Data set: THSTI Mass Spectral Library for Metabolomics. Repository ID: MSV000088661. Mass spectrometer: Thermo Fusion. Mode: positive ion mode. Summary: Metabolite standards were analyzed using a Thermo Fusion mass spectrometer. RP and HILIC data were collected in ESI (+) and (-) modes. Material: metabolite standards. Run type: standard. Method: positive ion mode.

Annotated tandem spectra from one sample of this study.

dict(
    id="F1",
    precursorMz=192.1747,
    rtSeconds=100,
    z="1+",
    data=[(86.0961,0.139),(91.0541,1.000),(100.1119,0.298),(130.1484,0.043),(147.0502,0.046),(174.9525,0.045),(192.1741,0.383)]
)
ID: Composition C13H22N+; not identified further.

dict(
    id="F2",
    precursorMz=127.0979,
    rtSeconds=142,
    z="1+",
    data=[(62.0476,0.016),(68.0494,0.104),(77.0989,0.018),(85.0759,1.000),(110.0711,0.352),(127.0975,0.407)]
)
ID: C5H11N4+; most likely C5H10N4 as [M+H]+. No structure assigned.
Ranked candidates for C5H10N4 [M+H]+: 0.49 2-(3-cyanopropyl)guanidine, N#CCCCN=C(N)N; 0.04 5,6-dihydro-1H-pyridazine-2-carboximidamide, N=C(N)N1C=CCCN1; 0.47 other

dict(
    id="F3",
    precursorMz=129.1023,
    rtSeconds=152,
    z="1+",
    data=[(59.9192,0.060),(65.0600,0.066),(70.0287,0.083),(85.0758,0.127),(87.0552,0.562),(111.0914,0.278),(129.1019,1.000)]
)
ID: C6H13N2O+; most likely C6H12N2O as [M+H]+. No structure assigned.
Ranked candidates for C6H12N2O [M+H]+: 0.06 1-propan-2-ylimidazolidin-2-one, CC(C)N1CCNC1=O; 0.04 N-propan-2-ylaziridine-1-carboxamide, CC(C)NC(=O)N1CC1; 0.03 C=CCN(N)CC1CO1 (in silico); 0.87 other
